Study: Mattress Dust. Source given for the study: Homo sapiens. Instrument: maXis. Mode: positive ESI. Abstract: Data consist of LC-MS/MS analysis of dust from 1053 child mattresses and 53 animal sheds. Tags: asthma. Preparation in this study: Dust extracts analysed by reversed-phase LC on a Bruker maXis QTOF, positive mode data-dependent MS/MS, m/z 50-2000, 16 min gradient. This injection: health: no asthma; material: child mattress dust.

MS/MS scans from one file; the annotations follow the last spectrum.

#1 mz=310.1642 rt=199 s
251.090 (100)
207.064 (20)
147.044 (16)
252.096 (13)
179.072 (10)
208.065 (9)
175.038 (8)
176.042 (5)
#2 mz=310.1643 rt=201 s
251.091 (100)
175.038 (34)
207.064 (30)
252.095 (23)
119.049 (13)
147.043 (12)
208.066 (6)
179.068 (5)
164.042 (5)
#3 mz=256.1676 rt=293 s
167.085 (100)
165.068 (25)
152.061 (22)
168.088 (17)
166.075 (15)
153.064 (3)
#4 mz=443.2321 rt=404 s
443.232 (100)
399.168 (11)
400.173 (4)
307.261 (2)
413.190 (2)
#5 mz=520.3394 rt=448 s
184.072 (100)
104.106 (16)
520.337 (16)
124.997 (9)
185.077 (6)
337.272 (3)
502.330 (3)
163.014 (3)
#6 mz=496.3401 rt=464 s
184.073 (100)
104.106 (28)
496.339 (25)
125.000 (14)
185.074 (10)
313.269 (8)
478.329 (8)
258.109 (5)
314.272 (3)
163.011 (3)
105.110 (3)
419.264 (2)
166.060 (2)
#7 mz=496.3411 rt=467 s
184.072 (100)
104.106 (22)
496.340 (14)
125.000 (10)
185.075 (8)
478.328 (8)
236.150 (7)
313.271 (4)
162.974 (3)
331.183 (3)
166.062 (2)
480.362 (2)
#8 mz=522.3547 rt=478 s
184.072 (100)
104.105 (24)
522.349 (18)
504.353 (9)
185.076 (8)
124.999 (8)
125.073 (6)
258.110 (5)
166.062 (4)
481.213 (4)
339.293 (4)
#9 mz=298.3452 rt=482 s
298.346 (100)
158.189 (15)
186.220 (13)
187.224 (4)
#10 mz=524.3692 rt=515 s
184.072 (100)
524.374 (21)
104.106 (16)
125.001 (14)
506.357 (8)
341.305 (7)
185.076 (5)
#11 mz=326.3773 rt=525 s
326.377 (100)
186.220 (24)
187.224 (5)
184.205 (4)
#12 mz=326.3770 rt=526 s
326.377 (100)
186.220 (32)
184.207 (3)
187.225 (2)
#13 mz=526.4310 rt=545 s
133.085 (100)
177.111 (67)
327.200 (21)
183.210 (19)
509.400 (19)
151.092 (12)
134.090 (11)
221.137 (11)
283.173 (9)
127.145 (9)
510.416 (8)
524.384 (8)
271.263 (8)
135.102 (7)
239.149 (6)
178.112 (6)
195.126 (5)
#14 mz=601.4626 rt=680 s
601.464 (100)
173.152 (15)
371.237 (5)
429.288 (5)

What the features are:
1 (310.1642): [M]+ of Sinapine (C16H24NO5); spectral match. COc1cc(C=CC(=O)OCC[N+](C)(C)C)cc(OC)c1O.
Assigned peaks: 147.044 C9H7O2+ coumaroyl acylium | 207.064 C11H11O4+ (piece *C(=O)C=Cc1cc(OC)c(O)c(OC)c1) | 251.090 C13H15O5+ (piece *CCOC(=O)C=Cc1cc(OC)c(O)c(OC)c1)
2 (310.1643): [M]+ of Sinapine (C16H24NO5); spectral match. COc1cc(C=CC(=O)OCC[N+](C)(C)C)cc(OC)c1O.
Assigned peaks: 119.049 C8H7O+ (C8H17NO4 lost) | 147.043 C9H7O2+ coumaroyl acylium | 179.068 C10H11O3+ (piece *C=Cc1cc(OC)c(O)c(OC)c1) | 207.064 C11H11O4+ (piece *C(=O)C=Cc1cc(OC)c(O)c(OC)c1) | 251.091 C13H15O5+ (piece *CCOC(=O)C=Cc1cc(OC)c(O)c(OC)c1)
3 (256.1676): Ion formula C17H22NO+; adduct and structure open.
Assigned peaks: 167.085 C13H11+ (C4H11NO lost)
4 (443.2321): Ion formula C28H31N2O3+; adduct and structure open.
Assigned peaks: 399.168 C25H23N2O3+ (C3H8 lost) | 443.232 C28H31N2O3+ precursor
5 (520.3394): lysophosphatidylcholine; LPC 18:2; C26H50NO7P; [M+H]+.
Assigned peaks: 104.106 C5H14NO+ | 184.072 C5H15NO4P+ | 520.337 C26H51NO7P+ precursor
6 (496.3401): lysophosphatidylcholine; LPC 16:0; C24H50NO7P; [M+H]+.
Assigned peaks: 104.106 C5H14NO+ | 125.000 C2H6O4P+ | 184.073 C5H15NO4P+ | 313.269 C19H37O3+ (C5H14NO4P lost) | 478.329 C24H49NO6P+ (H2O lost) | 496.339 C24H51NO7P+ precursor
7 (496.3411): Lipid: LPC 16:0 (C24H50NO7P, [M+H]+).
Assigned peaks: 104.106 C5H14NO+ | 125.000 C2H6O4P+ | 184.072 C5H15NO4P+ | 478.328 C24H49NO6P+ (H2O lost) | 496.340 C24H51NO7P+ precursor
8 (522.3547): Level 3: LPC 18:1 | C26H52NO7P | [M+H]+.
Assigned peaks: 104.105 C5H14NO+ | 124.999 C2H6O4P+ | 184.072 C5H15NO4P+ | 522.349 C26H53NO7P+ precursor
9 (298.3452): Ion formula C20H44N+; adduct and structure open.
Assigned peaks: 158.189 C10H24N+ (C10H20 lost) | 186.220 C12H28N+ (C8H16 lost) | 298.346 C20H44N+ precursor
10 (524.3692): Lipid: LPC 18:0 (C26H54NO7P, [M+H]+).
Assigned peaks: 104.106 C5H14NO+ | 125.001 C2H6O4P+ | 184.072 C5H15NO4P+ | 341.305 C21H41O3+ (C5H14NO4P lost) | 506.357 C26H53NO6P+ (H2O lost) | 524.374 C26H55NO7P+ precursor
11 (326.3773): Didecyl-dimethylammonium, CCCCCCCCCC[N+](C)(C)CCCCCCCCCC or a close isomer (C22H48N, [M]+). Likely class: Organonitrogen compounds.
Assigned peaks: 184.205 C12H26N+ (C10H22 lost) | 186.220 C12H28N+ (C10H20 lost) | 326.377 C22H48N+ precursor
Ranked candidates for C22H48N [M]+: 0.96 Didecyl-dimethylammonium, CCCCCCCCCC[N+](C)(C)CCCCCCCCCC | 0.04 not listed
12 (326.3770): Didecyl-dimethylammonium, CCCCCCCCCC[N+](C)(C)CCCCCCCCCC or a close isomer (C22H48N, [M]+).
Assigned peaks: 184.207 C12H26N+ (C10H22 lost) | 186.220 C12H28N+ (C10H20 lost) | 326.377 C22H48N+ precursor
Ranked candidates for C22H48N [M]+: 0.96 Didecyl-dimethylammonium, CCCCCCCCCC[N+](C)(C)CCCCCCCCCC | 0.04 not listed
13 (526.4310): Likely formula C27H56O8 ([M+NH4]+, ion C27H60NO8+). Confidence 0.97.
Assigned peaks: 135.102 C6H15O3+ | 183.210 C13H27+ | 239.149 C10H23O6+ | 271.263 C17H35O2+ | 283.173 C12H27O7+ | 327.200 C14H31O8+ (C13H29N lost) | 509.400 C27H57O8+ (NH3 lost)
Ranked candidates for C27H56O8 [M+NH4]+: 0.23 CCCCCCCCCCCCCOCCOCCOCCOCCOCCOCCOCCO | 0.15 CC(C)CCCCCCCCCCOCCOCCOCCOCCOCCOCCOCCO | 0.62 not listed
14 (601.4626): Likely formula C32H66O8 ([M+Na]+, ion C32H66NaO8+). This ion alone may not settle the call.
Assigned peaks: 173.152 C10H21O2+ | 371.237 C18H36NaO6+ | 601.464 C32H66NaO8+ precursor
